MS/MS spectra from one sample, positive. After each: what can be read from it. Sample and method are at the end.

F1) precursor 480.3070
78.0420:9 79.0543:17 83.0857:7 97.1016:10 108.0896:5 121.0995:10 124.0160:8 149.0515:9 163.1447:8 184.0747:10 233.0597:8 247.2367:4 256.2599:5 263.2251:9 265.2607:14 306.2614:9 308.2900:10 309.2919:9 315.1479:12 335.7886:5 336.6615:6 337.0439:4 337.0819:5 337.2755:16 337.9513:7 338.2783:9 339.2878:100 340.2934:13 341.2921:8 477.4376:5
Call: Composition C23H47NO7P+; not identified further. Likely class: Glycerophospholipids. Confidence 0.97. Eluted at 319 s.
Peak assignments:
79.0543 = C6H7+
83.0857 = C6H11+
97.1016 = C7H13+
121.0995 = C9H13+
124.0160 = C2H7NO3P+
306.2614 = C16H36NO4+
337.2755 = C21H37O3+
338.2783 = C17H41NO3P+
339.2878 = C21H39O3+

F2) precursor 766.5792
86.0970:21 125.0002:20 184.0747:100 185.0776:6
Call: [M+H]+ of PC O-36:5, C44H80NO7P (rule-based lipid annotation). Eluted at 326 s.
Peak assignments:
86.0970 = C5H12N+

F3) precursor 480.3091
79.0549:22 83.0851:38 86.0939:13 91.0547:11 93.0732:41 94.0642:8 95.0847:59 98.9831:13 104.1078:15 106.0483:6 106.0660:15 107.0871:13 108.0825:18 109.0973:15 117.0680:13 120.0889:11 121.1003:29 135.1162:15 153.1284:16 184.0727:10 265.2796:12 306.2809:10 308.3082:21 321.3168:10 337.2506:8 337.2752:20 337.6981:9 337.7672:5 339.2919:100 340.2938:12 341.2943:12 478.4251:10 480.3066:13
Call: Composition C23H47NO7P+; not identified further. Confidence 0.99. Eluted at 312 s.
Peak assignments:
79.0549 = C6H7+
83.0851 = C6H11+
91.0547 = C7H7+
94.0642 = C6H8N+
95.0847 = C7H11+
98.9831 = H4O4P+
104.1078 = C5H14NO+
106.0483 = C3H8NO3+
106.0660 = C7H8N+
107.0871 = C8H11+
108.0825 = C7H10N+
121.1003 = C9H13+
135.1162 = C10H15+
153.1284 = C10H17O+
306.2809 = C20H36NO+
321.3168 = C22H41O+
337.2506 = C17H38O4P+
337.2752 = C21H37O3+
339.2919 = C21H39O3+
480.3066 = C23H47NO7P+ (precursor)

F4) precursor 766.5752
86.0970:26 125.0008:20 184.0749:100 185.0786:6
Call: Lipid: PC O-36:5 (C44H80NO7P, [M+H]+). Eluted at 325 s.
Peak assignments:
86.0970 = C5H12N+

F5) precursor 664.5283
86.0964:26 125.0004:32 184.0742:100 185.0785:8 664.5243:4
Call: ether phosphatidylcholine; PC O-28:0; C36H74NO7P; [M+H]+. Only the total of carbons and double bonds is known. Eluted at 310 s.
Peak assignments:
86.0964 = C5H12N+
664.5243 = C36H75NO7P+ (precursor)

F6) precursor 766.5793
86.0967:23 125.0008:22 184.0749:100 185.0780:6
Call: Level 3: PC O-36:5 | C44H80NO7P | [M+H]+. Eluted at 323 s.
Peak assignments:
86.0967 = C5H12N+

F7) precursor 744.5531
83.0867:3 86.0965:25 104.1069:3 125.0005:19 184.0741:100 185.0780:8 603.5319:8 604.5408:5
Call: Composition C41H79NO8P+; not identified further. Confidence 0.99. Eluted at 308 s.
Peak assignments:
86.0965 = C5H12N+
603.5319 = C39H71O4+
604.5408 = C35H75NO4P+

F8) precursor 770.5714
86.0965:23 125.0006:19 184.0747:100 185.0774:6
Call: Composition C43H81NO8P+; not identified further. Confidence 1.00. Eluted at 326 s.
Peak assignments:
86.0965 = C5H12N+

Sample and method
Sample origin: Mus musculus
Acquired on: maXis
Study: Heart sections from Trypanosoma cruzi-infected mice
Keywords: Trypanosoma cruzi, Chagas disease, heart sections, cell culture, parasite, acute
